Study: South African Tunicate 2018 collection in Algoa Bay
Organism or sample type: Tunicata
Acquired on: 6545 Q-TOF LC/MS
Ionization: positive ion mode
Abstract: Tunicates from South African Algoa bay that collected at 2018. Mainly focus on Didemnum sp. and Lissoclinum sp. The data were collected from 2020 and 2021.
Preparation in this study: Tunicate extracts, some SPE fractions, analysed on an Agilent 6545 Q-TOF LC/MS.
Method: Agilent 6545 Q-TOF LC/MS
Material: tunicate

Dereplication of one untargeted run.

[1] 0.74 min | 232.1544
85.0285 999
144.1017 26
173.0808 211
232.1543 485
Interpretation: Ion formula C11H22NO4+; adduct and structure open.
Fragment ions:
  232.1543 precursor
  173.0808 C8H13O4+
  85.0285 C4H5O2+

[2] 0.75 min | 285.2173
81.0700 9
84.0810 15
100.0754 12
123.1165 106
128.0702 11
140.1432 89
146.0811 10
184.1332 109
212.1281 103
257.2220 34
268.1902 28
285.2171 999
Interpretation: Ion formula probably C15H29N2O3+.
Fragment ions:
  285.2171 precursor
  268.1902 C15H26NO3+
  257.2220 C14H29N2O2+
  212.1281 C11H18NO3+
  184.1332 C10H18NO2+
  146.0811 C6H12NO3+
  140.1432 C9H18N+
  128.0702 C6H10NO2+
  123.1165 C9H15+
  100.0754 C5H10NO+
  84.0810 C5H10N+
  81.0700 C6H9+

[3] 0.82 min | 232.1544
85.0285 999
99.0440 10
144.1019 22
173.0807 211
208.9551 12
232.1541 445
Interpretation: Lipid: CAR 4:0 (C11H21NO4, [M+H]+).
Fragment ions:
  232.1541 precursor
  173.0807 C8H13O4+
  85.0285 C4H5O2+

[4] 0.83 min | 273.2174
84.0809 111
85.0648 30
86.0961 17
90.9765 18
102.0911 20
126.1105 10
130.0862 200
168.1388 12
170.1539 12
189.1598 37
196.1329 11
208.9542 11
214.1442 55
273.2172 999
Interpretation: Ion formula C14H29N2O3+; adduct and structure open. Class: Carboxylic acids and derivatives.
Fragment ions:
  273.2172 precursor
  214.1442 C11H20NO3+
  196.1329 C11H18NO2+
  189.1598 C9H21N2O2+
  170.1539 C10H20NO+
  168.1388 C10H18NO+
  130.0862 C6H12NO2+
  102.0911 C5H12NO+
  86.0961 C5H12N+
  85.0648 C5H9O+
  84.0809 C5H10N+

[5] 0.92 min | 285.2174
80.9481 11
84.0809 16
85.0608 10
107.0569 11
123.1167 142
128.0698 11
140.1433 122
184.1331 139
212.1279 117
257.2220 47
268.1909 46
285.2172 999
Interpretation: Ion formula probably C15H29N2O3+.
Fragment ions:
  285.2172 precursor
  268.1909 C15H26NO3+
  257.2220 C14H29N2O2+
  212.1279 C11H18NO3+
  184.1331 C10H18NO2+
  140.1433 C9H18N+
  128.0698 C6H10NO2+
  123.1167 C9H15+
  84.0809 C5H10N+

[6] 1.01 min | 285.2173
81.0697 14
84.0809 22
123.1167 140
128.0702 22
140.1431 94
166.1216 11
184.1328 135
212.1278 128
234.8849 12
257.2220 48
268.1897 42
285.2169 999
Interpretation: Ion formula probably C15H29N2O3+.
Fragment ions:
  285.2169 precursor
  268.1897 C15H26NO3+
  257.2220 C14H29N2O2+
  212.1278 C11H18NO3+
  184.1328 C10H18NO2+
  166.1216 C10H16NO+
  140.1431 C9H18N+
  128.0702 C6H10NO2+
  123.1167 C9H15+
  84.0809 C5H10N+
  81.0697 C6H9+

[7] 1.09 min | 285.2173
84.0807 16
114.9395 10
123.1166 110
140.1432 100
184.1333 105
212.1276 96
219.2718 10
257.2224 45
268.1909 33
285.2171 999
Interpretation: Ion formula probably C15H29N2O3+.
Fragment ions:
  285.2171 precursor
  268.1909 C15H26NO3+
  257.2224 C14H29N2O2+
  212.1276 C11H18NO3+
  184.1333 C10H18NO2+
  140.1432 C9H18N+
  123.1166 C9H15+
  84.0807 C5H10N+

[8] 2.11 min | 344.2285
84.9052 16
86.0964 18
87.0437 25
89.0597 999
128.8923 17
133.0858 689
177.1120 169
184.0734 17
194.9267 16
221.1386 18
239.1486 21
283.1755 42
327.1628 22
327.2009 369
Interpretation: Best structure, with high confidence: heptaethylene glycol, OCCOCCOCCOCCOCCOCCOCCO (C14H30O8, [M+NH4]+). Class: Organooxygen compounds.
Candidates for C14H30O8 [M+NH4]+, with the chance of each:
  heptaethylene glycol, OCCOCCOCCOCCOCCOCCOCCO 96%
  something else 4%
Fragment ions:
  327.2009 C14H31O8+
  283.1755 C12H27O7+
  177.1120 C8H17O4+
  133.0858 C6H13O3+
  89.0597 C4H9O2+

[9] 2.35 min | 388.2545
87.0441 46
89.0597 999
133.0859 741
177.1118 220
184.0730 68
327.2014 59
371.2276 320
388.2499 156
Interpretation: Best structure, with high confidence: Octaethylene glycol, OCCOCCOCCOCCOCCOCCOCCOCCO (C16H34O9, [M+NH4]+). Class: Organooxygen compounds.
Candidates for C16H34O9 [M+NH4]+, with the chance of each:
  Octaethylene glycol, OCCOCCOCCOCCOCCOCCOCCOCCO 91%
  something else 9%
Fragment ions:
  388.2499 precursor
  371.2276 C16H35O9+
  327.2014 C14H31O8+
  177.1118 C8H17O4+
  133.0859 C6H13O3+
  89.0597 C4H9O2+
  87.0441 C4H7O2+

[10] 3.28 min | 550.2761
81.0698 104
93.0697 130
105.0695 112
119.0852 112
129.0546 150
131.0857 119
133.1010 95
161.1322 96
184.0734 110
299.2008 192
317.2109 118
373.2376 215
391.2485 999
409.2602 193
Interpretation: Ion formula C25H45NO10P+; adduct and structure open. Class: Fatty Acyls.
Fragment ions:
  409.2602 C23H37O6+
  391.2485 C23H35O5+
  373.2376 C23H33O4+
  317.2109 C20H29O3+
  299.2008 C20H27O2+
  161.1322 C12H17+
  133.1010 C10H13+
  131.0857 C10H11+
  129.0546 C6H9O3+
  119.0852 C9H11+
  105.0695 C8H9+
  93.0697 C7H9+
  81.0698 C6H9+

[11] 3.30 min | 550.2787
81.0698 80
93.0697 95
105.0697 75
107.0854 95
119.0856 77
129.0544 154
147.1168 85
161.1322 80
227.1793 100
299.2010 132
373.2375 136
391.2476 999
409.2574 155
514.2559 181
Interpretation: Ion C25H45NO10P+, likely [M+H]+ of C25H44NO10P; structure open. Class: Fatty Acyls.
Candidates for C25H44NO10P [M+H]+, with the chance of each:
  2-(prostaglandin H2)-glycero-3-phosphoethanolamine, CCCCCC(O)C=CC1C2CC(OO2)C1CC=CCCCC(=O)OC(CO)COP(=O)(O)OCCN 35%
  2-(prostaglandin E2)-glycero-3-phosphoethanolamine, CCCCCC(O)C=CC1C(O)CC(=O)C1CC=CCCCC(=O)OC(CO)COP(=O)(O)OCCN 17%
  something else 48%
Fragment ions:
  514.2559 C25H41NO8P+
  409.2574 C23H37O6+
  391.2476 C23H35O5+
  373.2375 C23H33O4+
  299.2010 C20H27O2+
  227.1793 C17H23+
  161.1322 C12H17+
  147.1168 C11H15+
  129.0544 C6H9O3+
  119.0856 C9H11+
  107.0854 C8H11+
  105.0697 C8H9+
  93.0697 C7H9+
  81.0698 C6H9+

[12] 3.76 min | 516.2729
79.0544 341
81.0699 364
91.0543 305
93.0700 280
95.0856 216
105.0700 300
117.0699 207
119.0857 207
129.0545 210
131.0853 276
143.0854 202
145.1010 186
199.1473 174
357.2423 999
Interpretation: Ion formula C25H43NO8P+; adduct and structure open. Class: Glycerophospholipids. This ion alone may not settle the call.
Fragment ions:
  357.2423 C23H33O3+
  199.1473 C15H19+
  145.1010 C11H13+
  143.0854 C11H11+
  131.0853 C10H11+
  129.0545 C6H9O3+
  119.0857 C9H11+
  117.0699 C9H9+
  105.0700 C8H9+
  95.0856 C7H11+
  93.0700 C7H9+
  91.0543 C7H7+
  81.0699 C6H9+
  79.0544 C6H7+

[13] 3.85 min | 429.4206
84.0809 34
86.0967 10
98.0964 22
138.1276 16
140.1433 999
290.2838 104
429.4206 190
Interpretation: Ion C29H53N2+, likely [M+H]+ of C29H52N2; structure open.
Candidates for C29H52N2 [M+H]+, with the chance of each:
  CC(C)=CCNCCCCN(CC=C(C)C)CC1C(C)=CCC2C(C)(C)CCCC12C 43%
  something else 57%
Fragment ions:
  429.4206 precursor
  290.2838 C20H36N+
  140.1433 C9H18N+

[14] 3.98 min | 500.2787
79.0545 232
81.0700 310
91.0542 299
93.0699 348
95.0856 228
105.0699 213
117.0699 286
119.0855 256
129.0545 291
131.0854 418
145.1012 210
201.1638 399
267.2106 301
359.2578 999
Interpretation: Ion formula C25H43NO7P+; adduct and structure open.
Fragment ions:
  359.2578 C23H35O3+
  267.2106 C20H27+
  201.1638 C15H21+
  145.1012 C11H13+
  131.0854 C10H11+
  129.0545 C6H9O3+
  119.0855 C9H11+
  117.0699 C9H9+
  105.0699 C8H9+
  95.0856 C7H11+
  93.0699 C7H9+
  91.0542 C7H7+
  81.0700 C6H9+
  79.0545 C6H7+

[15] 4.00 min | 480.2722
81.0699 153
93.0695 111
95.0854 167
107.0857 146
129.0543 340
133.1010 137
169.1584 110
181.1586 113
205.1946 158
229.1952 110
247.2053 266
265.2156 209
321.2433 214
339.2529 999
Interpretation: Ion formula C22H43NO8P+; adduct and structure open.
Fragment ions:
  339.2529 C20H35O4+
  321.2433 C20H33O3+
  265.2156 C17H29O2+
  247.2053 C17H27O+
  229.1952 C17H25+
  205.1946 C15H25+
  181.1586 C12H21O+
  169.1584 C11H21O+
  133.1010 C10H13+
  129.0543 C6H9O3+
  107.0857 C8H11+
  95.0854 C7H11+
  93.0695 C7H9+
  81.0699 C6H9+

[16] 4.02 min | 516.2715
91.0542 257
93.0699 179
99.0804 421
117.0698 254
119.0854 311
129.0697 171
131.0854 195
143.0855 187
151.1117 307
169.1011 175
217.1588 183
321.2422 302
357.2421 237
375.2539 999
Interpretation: Ion formula C25H43NO8P+; adduct and structure open. Class: Glycerophospholipids.
Fragment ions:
  375.2539 C23H35O4+
  357.2421 C23H33O3+
  321.2422 C20H33O3+
  217.1588 C15H21O+
  169.1011 C13H13+
  151.1117 C10H15O+
  143.0855 C11H11+
  131.0854 C10H11+
  129.0697 C10H9+
  119.0854 C9H11+
  117.0698 C9H9+
  99.0804 C6H11O+
  93.0699 C7H9+
  91.0542 C7H7+

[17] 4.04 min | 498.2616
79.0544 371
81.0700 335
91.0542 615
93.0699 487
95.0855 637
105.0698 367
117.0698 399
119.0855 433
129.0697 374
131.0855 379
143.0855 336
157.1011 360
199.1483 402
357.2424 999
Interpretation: Level 3: LPE 20:6 | C25H40NO7P | [M+H]+.
Fragment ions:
  357.2424 C23H33O3+
  199.1483 C15H19+
  157.1011 C12H13+
  143.0855 C11H11+
  131.0855 C10H11+
  129.0697 C10H9+
  119.0855 C9H11+
  117.0698 C9H9+
  105.0698 C8H9+
  95.0855 C7H11+
  93.0699 C7H9+
  91.0542 C7H7+
  81.0700 C6H9+
  79.0544 C6H7+

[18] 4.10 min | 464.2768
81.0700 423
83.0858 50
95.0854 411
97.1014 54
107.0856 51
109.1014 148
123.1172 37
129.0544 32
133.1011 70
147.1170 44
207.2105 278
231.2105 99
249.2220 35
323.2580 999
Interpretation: Lipid: LPE 17:2 (C22H42NO7P, [M+H]+).
Fragment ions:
  323.2580 C20H35O3+
  231.2105 C17H27+
  207.2105 C15H27+
  147.1170 C11H15+
  133.1011 C10H13+
  109.1014 C8H13+
  107.0856 C8H11+
  97.1014 C7H13+
  95.0854 C7H11+
  83.0858 C6H11+
  81.0700 C6H9+

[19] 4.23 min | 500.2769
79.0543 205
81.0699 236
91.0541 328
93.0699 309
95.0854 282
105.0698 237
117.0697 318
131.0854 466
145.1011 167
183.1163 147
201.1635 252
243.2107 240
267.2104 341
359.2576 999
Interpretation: Ion formula C25H43NO7P+; adduct and structure open. Class: Glycerophospholipids.
Fragment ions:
  359.2576 C23H35O3+
  267.2104 C20H27+
  243.2107 C18H27+
  201.1635 C15H21+
  183.1163 C14H15+
  145.1011 C11H13+
  131.0854 C10H11+
  117.0697 C9H9+
  105.0698 C8H9+
  95.0854 C7H11+
  93.0699 C7H9+
  91.0541 C7H7+
  81.0699 C6H9+
  79.0543 C6H7+

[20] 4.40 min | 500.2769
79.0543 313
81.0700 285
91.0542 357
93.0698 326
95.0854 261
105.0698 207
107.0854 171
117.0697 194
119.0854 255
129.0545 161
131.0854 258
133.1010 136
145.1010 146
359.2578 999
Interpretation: [M+H]+ of LPE 20:5, C25H42NO7P (rule-based lipid annotation).
Fragment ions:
  359.2578 C23H35O3+
  145.1010 C11H13+
  133.1010 C10H13+
  131.0854 C10H11+
  129.0545 C6H9O3+
  119.0854 C9H11+
  117.0697 C9H9+
  107.0854 C8H11+
  105.0698 C8H9+
  95.0854 C7H11+
  93.0698 C7H9+
  91.0542 C7H7+
  81.0700 C6H9+
  79.0543 C6H7+
